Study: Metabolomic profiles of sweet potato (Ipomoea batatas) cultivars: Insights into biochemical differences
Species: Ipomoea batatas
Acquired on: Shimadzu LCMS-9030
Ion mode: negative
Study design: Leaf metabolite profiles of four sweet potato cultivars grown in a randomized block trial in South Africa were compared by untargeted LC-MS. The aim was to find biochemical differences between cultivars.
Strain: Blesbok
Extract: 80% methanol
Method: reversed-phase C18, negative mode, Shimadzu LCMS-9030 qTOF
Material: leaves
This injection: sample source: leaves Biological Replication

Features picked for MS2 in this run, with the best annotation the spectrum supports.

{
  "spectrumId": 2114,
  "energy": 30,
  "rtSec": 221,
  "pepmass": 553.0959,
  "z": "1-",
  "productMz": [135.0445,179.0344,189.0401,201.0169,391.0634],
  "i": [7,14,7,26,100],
  "assignment": ["C8H7O2-","C9H7O4-","C7H9O6-","C9H6NaO4-","C16H16NaO10- loss of C9H6O3"]
}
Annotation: Ion C25H22NaO13-, likely [M+Na-2H]- of C25H24O13; structure open. This ion alone may not settle the call.

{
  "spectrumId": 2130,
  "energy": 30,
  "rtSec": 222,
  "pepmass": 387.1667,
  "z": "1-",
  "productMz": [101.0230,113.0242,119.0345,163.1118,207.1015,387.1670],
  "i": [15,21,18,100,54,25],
  "assignment": ["","C5H5O3-","C4H7O4-","C11H15O-","C12H15O3- loss of C6H12O6","precursor"]
}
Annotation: Ion C18H27O9-, likely [M-H]- of C18H28O9; structure open. Class: Fatty Acyls.
Ranked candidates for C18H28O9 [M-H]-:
12:4+3O fatty acyl hexoside, O=C(O)CC1CCC(=O)C1CC=CCCOC1OC(CO)C(O)C(O)C1O 7%
beta-Glucopyranosyl-11-hydroxyjasmonic acid, CC(C=CCC1C(=O)CCC1CC(=O)O)OC1OC(CO)C(O)C(O)C1O 5%
CC=CC(CC1C(=O)CCC1CC(=O)O)OC1OC(CO)C(O)C(O)C1O 4%
none of these 84%

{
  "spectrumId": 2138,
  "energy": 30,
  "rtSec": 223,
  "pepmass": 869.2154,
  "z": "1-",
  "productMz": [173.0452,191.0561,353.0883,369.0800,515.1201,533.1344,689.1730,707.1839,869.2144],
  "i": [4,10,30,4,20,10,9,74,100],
  "assignment": ["C7H9O5-","C7H11O6-","C16H17O9-","","C25H23O12-","C18H29O18-","C32H33O17- loss of C9H8O4","C32H35O18- loss of C9H6O3","precursor"]
}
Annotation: The ion is C41H41O21-.

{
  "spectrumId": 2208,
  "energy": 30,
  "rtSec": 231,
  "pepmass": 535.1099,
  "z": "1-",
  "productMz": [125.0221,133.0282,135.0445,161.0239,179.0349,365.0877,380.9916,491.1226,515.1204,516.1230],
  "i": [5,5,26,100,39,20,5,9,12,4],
  "assignment": ["","","C8H7O2-","C9H5O3-","C9H7O4-","C17H17O9- loss of C7H6O5","","","",""]
}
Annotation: Ion C24H23O14-, likely [M-H]- of C24H24O14; structure open. Class: Cinnamic acids and derivatives.

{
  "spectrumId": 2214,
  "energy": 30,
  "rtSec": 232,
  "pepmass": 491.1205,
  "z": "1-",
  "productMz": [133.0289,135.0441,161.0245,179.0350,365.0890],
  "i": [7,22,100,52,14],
  "assignment": ["C8H5O2-","C8H7O2-","C9H5O3-","C9H7O4-","C17H17O9- loss of C6H6O3"]
}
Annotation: Ion C23H23O12-, likely [M-H]- of C23H24O12; structure open. Class: Cinnamic acids and derivatives.

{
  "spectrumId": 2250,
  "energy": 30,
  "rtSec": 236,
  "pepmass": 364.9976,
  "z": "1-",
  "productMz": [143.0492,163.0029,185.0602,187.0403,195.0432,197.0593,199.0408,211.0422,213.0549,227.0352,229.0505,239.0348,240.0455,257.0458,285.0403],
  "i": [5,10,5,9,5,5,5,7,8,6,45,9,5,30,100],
  "assignment": ["","","C12H9O2- loss of C3O7S","C11H7O3- loss of C4H2O6S","","","C12H7O3- loss of C3H2O6S","","C13H9O3- loss of C2O6S","C13H7O4- loss of C2H2O5S","C13H9O4- loss of C2O5S","","","C14H9O5- loss of CO4S","C15H9O6- loss of SO3"]
}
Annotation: Ion C15H9O9S-, likely [M-H]- of C15H10O9S; structure open. Class: Flavonoids.
Ranked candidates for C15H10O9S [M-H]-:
Kaempferol 3-O-sulfate, O=c1c(OS(=O)(=O)O)c(-c2ccc(O)cc2)oc2cc(O)cc(O)c12 18%
O=c1c(O)c(-c2ccc(O)cc2)oc2cc(O)cc(OS(=O)(=O)O)c12 (in silico) 3%
none of these 79%

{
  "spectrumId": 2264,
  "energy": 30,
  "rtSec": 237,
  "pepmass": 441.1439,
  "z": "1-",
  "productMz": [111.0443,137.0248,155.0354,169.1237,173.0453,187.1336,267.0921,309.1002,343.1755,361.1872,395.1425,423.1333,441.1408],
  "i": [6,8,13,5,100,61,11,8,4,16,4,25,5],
  "assignment": ["C6H7O2-","C7H5O3-","C7H7O4-","C10H17O2-","C7H9O5-","C10H19O3-","","C12H21O7S- loss of C5H8O4","C17H27O7- loss of H2O4S","C17H29O8- loss of SO3","","C17H27O10S- loss of H2O","precursor"]
}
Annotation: Ion C17H29O11S-, likely [M-H]- of C17H30O11S; structure open. Class: Organooxygen compounds.

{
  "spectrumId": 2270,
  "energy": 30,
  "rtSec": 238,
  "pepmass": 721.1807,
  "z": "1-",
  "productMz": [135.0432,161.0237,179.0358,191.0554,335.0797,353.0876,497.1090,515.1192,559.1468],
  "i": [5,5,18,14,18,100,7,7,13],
  "assignment": ["","C9H5O3-","","C7H11O6-","","C16H17O9-","C25H21O11-","C25H23O12-","C27H27O13- loss of C9H6O3"]
}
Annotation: Ion C36H33O16-, likely [M-H]- of C36H34O16; structure open. Class: Organooxygen compounds.

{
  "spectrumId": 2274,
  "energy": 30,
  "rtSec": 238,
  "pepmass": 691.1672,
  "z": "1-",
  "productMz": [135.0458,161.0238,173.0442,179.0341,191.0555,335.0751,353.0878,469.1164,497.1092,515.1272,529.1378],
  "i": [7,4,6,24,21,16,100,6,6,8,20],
  "assignment": ["C8H7O2-","C9H5O3-","","C9H7O4-","C7H11O6-","","C16H17O9-","","C25H21O11- loss of C10H10O4","",""]
}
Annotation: Ion C35H31O15-, likely [M-H]- of C35H32O15; structure open.
Ranked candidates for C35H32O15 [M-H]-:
COc1cc(C=CC(=O)OC2C(OC(=O)C=Cc3ccc(O)c(O)c3)CC(O)(C(=O)O)CC2OC(=O)C=Cc2ccc(O)c(O)c2)ccc1O 21%
COC(=O)C1(O)CC(OC(=O)C=Cc2ccc(O)c(O)c2)C(OC(=O)C=Cc2ccc(O)c(O)c2)C(OC(=O)C=Cc2ccc(O)c(O)c2)C1 6%
COc1cc(C=CC(=O)OC2CC(O)(C(=O)O)CC(OC(=O)C=Cc3ccc(O)c(O)c3)C2OC(=O)C=Cc2ccc(O)c(O)c2)ccc1O (in silico) 6%
none of these 67%

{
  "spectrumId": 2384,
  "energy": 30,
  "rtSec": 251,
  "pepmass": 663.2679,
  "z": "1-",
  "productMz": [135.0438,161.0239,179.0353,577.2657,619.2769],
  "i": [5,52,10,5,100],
  "assignment": ["","C9H5O3-","C9H7O4-","C30H41O11- loss of C3H2O3","C32H43O12- loss of CO2"]
}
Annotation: Ion C33H43O14-, likely [M-H]- of C33H44O14; structure open.

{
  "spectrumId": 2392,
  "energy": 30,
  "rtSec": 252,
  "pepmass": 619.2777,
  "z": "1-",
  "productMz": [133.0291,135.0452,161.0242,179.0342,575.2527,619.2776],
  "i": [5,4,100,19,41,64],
  "assignment": ["C8H5O2-","C8H7O2-","C9H5O3-","C9H7O4-","","precursor"]
}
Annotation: Ion C32H43O12-, likely [M-H]- of C32H44O12; structure open.

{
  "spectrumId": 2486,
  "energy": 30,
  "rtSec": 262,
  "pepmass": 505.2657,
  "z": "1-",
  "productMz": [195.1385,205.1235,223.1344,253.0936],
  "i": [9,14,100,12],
  "assignment": ["C12H19O2-","C13H17O2-","C13H19O3-","C9H17O8-"]
}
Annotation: The ion is C24H41O11-.

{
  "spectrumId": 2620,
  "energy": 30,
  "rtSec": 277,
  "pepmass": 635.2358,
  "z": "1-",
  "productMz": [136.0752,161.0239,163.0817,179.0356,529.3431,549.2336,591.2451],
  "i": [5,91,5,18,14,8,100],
  "assignment": ["","C9H5O3-","","C9H7O4-","","C28H37O11- loss of C3H2O3","C30H39O12- loss of CO2"]
}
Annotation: Ion C31H39O14-, likely [M-H]- of C31H40O14; structure open.

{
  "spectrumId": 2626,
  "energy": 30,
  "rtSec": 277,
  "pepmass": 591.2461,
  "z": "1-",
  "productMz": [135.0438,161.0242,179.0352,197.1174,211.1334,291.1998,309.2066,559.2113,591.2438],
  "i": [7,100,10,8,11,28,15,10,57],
  "assignment": ["","C9H5O3-","C9H7O4-","C11H17O3-","C12H19O3-","","C18H29O4-","","precursor"]
}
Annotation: Ion C30H39O12-, likely [M-H]- of C30H40O12; structure open.

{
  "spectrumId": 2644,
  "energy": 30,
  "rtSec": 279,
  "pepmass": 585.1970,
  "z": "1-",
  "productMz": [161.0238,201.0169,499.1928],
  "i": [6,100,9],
  "assignment": ["C9H5O3-","C9H6NaO4-","C25H32NaO9- loss of C3H2O3"]
}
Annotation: Ion C28H34NaO12-, likely [M+Na-2H]- of C28H36O12; structure open. This ion alone may not settle the call.

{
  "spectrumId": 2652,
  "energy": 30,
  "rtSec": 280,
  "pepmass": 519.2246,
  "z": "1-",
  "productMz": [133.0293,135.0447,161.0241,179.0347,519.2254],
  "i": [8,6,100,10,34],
  "assignment": ["C8H5O2-","C8H7O2-","C9H5O3-","C9H7O4-","precursor"]
}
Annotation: Best ion formula, uncertain: C27H35O10-.

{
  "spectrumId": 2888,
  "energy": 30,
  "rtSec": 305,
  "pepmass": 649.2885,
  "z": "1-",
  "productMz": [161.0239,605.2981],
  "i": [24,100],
  "assignment": ["C9H5O3-","C32H45O11- loss of CO2"]
}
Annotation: Ion C33H45O13-, likely [M-H]- of C33H46O13; structure open.

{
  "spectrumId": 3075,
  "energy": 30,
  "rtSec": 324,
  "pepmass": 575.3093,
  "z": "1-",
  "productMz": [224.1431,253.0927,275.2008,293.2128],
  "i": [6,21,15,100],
  "assignment": ["","C9H17O8-","C18H27O2-","C18H29O3-"]
}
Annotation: The ion is C28H47O12-. Class: Fatty Acyls.
